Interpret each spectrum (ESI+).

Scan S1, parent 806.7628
507.4764 136 C33H63O3+
509.4953 670
533.4921 550 C35H65O3+
535.5045 279 C35H67O3+
537.5261 220 C35H69O3+
561.5233 832 C37H69O3+
563.5395 310 C37H71O3+
589.5563 203 C39H73O3+
789.7151 124
806.7557 999 C51H100NO5+ (precursor)
Annotation?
C51H100NO5+; most likely C51H96O5 as [M+NH4]+. No structure assigned. Class: Glycerolipids. (p = 0.96). RT 10.6 min.

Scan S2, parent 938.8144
313.2534 15 C22H33O+
591.5323 105 C38H71O4+
617.5514 104 C40H73O4+
625.5159 33 C41H69O4+
639.5323 64 C42H71O4+
641.5513 15 C42H73O4+
651.5296 41 C43H71O4+
856.7428 191 C54H98NO6+
921.7878 69 C60H105O6+
938.8141 999 C60H108NO6+ (precursor)
Which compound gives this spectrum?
The ion is C60H108NO6+. (p = 0.99). RT 10.6 min.

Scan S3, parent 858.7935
559.5082 369 C37H67O3+
561.5229 999 C37H69O3+
563.5370 514 C37H71O3+
573.4862 119 C37H65O4+
585.5257 487 C39H69O3+
587.5402 264 C39H71O3+
599.4966 179
601.5004 95
613.5557 91 C41H73O3+
841.7642 577 C55H101O5+
Best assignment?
Best ion formula, uncertain: C55H104NO5+. RT 10.6 min.

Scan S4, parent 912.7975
563.4998 34 C36H67O4+
589.5198 43 C38H69O4+
599.5009 79 C39H67O4+
601.5171 40 C39H69O4+
609.8656 31
613.5197 100 C40H69O4+
615.5351 183 C40H71O4+
627.5312 28 C41H71O4+
895.7713 124 C58H103O6+
912.7986 999 C58H106NO6+ (precursor)
What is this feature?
Level 3: TG 55:5 | C58H102O6 | [M+NH4]+. RT 10.4 min.

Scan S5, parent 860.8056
561.5223 507 C37H69O3+
563.5383 940 C37H71O3+
575.5013 211
577.5212 36
587.5382 999 C39H71O3+
589.5533 177
601.5173 134
843.7765 327
860.8026 809 C55H106NO5+ (precursor)
What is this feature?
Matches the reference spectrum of TG O-52:3: C55H102O5, ion [M+NH4]+. Sum composition; the individual chains are not resolved. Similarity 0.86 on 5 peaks. RT 10.8 min.

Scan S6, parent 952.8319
313.2524 19 C22H33O+
603.5339 49 C39H71O4+
605.5493 112 C39H73O4+
625.5197 18 C41H69O4+
631.5641 54 C41H75O4+
651.5331 127 C43H71O4+
653.5497 166 C43H73O4+
655.5637 21 C43H75O4+
935.8068 132 C61H107O6+
952.8320 999 C61H110NO6+ (precursor)
What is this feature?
[M+NH4]+ of TG 58:6, C61H106O6 (rule-based lipid annotation). Sum composition; the individual chains are not resolved. RT 10.6 min.

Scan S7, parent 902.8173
74.0984 10
88.1126 59
102.1279 104
603.5240 26 C38H69NO4+•
618.5042 13 C38H68NO5+
884.7389 11
885.7640 6
899.7242 8
899.7899 6
902.8110 999 C57H108NO6+ (precursor)
Which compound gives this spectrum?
The ion is C57H108NO6+. (p = 0.98). RT 10.0 min.

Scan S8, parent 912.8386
563.5399 82 C37H71O3+
565.5541 471 C37H73O3+
591.5694 99 C39H75O3+
611.5384 126 C41H71O3+
627.5346 96 C41H71O4+
629.5500 129 C41H73O4+
639.5692 89 C43H75O3+
655.5643 191 C43H75O4+
895.8107 310 C59H107O5+
912.8331 999 C59H110NO5+ (precursor)
Best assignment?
C59H110NO5+; most likely C59H106O5 as [M+NH4]+. No structure assigned. (p = 0.99). RT 11.0 min.

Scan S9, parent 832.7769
535.5078 464 C35H67O3+
537.5249 95 C35H69O3+
547.4721 76 C35H63O4+
559.5047 265 C37H67O3+
561.5199 491 C37H69O3+
563.5454 81
573.4863 126
587.5369 272 C39H71O3+
815.7458 241 C53H99O5+
832.7666 999 C53H102NO5+ (precursor)
What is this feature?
Best ion formula, uncertain: C53H102NO5+. RT 10.6 min.

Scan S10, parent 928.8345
579.5342 122 C37H71O4+
601.5175 77 C39H69O4+
603.5330 69 C39H71O4+
605.5499 147 C39H73O4+
627.5340 243 C41H71O4+
629.5488 256 C41H73O4+
631.5653 133 C41H75O4+
655.5647 144 C43H75O4+
911.8063 198 C59H107O6+
928.8306 999 C59H110NO6+ (precursor)
Which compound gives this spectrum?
Level 3: TG 56:4 | C59H106O6 | [M+NH4]+. Only the total of carbons and double bonds is known. RT 10.8 min.

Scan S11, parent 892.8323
563.5023 12 C36H67O4+
577.5199 74 C37H69O4+
579.5311 65 C37H71O4+
591.5345 195 C38H71O4+
593.5501 168 C38H73O4+
605.5506 109 C39H73O4+
607.5680 13 C39H75O4+
619.5657 126 C40H75O4+
827.6600 11
892.8225 999 C56H110NO6+ (precursor)
What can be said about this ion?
Lipid: TG 53:1 (C56H106O6, [M+NH4]+). RT 11.0 min.

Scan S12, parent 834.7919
535.5063 121 C35H67O3+
537.5224 613 C35H69O3+
561.5198 983 C37H69O3+
563.5405 179 C37H71O3+
565.5558 70 C37H73O3+
575.4991 138
577.5127 322
589.5530 148 C39H73O3+
817.7596 123 C53H101O5+
834.7856 999 C53H104NO5+ (precursor)
What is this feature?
C53H104NO5+; most likely C53H100O5 as [M+NH4]+. No structure assigned. (p = 0.99). RT 10.8 min.

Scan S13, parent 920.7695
337.2735 26 C21H37O3+
573.4893 36
599.5031 286 C39H67O4+
601.5185 145 C39H69O4+
621.4868 61 C41H65O4+
623.5024 137 C41H67O4+
625.5179 47 C41H69O4+
647.5010 19 C43H67O4+
903.7424 148 C59H99O6+
920.7682 999 C59H102NO6+ (precursor)
Best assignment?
[M+NH4]+ of TG 56:8, C59H98O6 (rule-based lipid annotation). RT 10.1 min.

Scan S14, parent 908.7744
561.4835 44 C36H65O4+
563.5024 153 C36H67O4+
609.4784 23
621.4877 17 C41H65O4+
623.5021 28 C41H67O4+
635.5026 18 C42H67O4+
649.5231 23 C39H71NO6+•
826.6970 166
891.7368 49 C58H99O6+
908.7650 999 C58H102NO6+ (precursor)
What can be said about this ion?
[M+NH4]+ of TG 55:7, C58H98O6 (rule-based lipid annotation). RT 10.2 min.

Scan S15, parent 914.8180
577.5192 25 C37H69O4+
591.5338 19 C38H71O4+
601.5159 217 C39H69O4+
603.5349 42 C39H71O4+
615.5333 228 C40H71O4+
617.5460 190 C40H73O4+
627.5347 26 C41H71O4+
641.5497 19 C42H73O4+
897.7914 57 C58H105O6+
914.8142 999 C58H108NO6+ (precursor)
Which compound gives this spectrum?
Lipid: TG 55:4 (C58H104O6, [M+NH4]+). RT 10.6 min.

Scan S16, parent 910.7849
563.4996 53 C36H67O4+
589.5143 179 C38H69O4+
611.5022 49 C40H67O4+
613.5146 33 C40H69O4+
623.4971 26
625.5180 53 C41H69O4+
651.5266 30
893.7563 104 C58H101O6+
903.7363 31
910.7820 999 C58H104NO6+ (precursor)
Best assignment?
Level 3: TG 55:6 | C58H100O6 | [M+NH4]+. RT 10.3 min.

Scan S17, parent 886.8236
563.5347 233
587.5349 623
589.5528 999 C39H73O3+
591.5706 92 C39H75O3+
599.5029 87
601.5156 188 C39H69O4+
613.5535 269 C41H73O3+
628.5384 104 C41H72O4+•
629.5395 155 C40H71NO4+•
869.7922 479 C57H105O5+
What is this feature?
Best ion formula, uncertain: C57H108NO5+. RT 10.8 min.

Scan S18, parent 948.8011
575.5035 20 C37H67O4+
601.5168 151 C39H69O4+
603.5306 15 C39H71O4+
625.5174 30 C41H69O4+
627.5269 81
649.5143 81 C43H69O4+
651.5298 80 C43H71O4+
675.5327 27 C45H71O4+
931.7679 103 C61H103O6+
948.7989 999 C61H106NO6+ (precursor)
Best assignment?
Lipid: TG 58:8 (C61H102O6, [M+NH4]+). RT 10.3 min.

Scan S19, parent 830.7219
531.4436 42
533.4533 116 C34H61O4+
535.4720 114 C34H63O4+
559.4695 92 C36H63O4+
561.4863 36 C36H65O4+
571.4718 68 C37H63O4+
573.4850 92 C37H65O4+
601.5136 70
813.6989 73 C52H93O6+
830.7215 999 C52H96NO6+ (precursor)
Which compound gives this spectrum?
triacylglycerol; TG 49:4; C52H92O6; [M+NH4]+. RT 9.9 min.

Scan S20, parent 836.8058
537.5224 470 C35H69O3+
551.5019 79 C35H67O4+
563.5378 999 C37H71O3+
565.5549 35
577.5170 181
591.5696 63 C39H75O3+
819.7794 144 C53H103O5+
836.8051 259 C53H106NO5+ (precursor)
What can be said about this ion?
Best ion formula, uncertain: C53H106NO5+. RT 11.0 min.

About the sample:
Organism or sample type: Homo sapiens
Sample metadata: material: plasma
Title: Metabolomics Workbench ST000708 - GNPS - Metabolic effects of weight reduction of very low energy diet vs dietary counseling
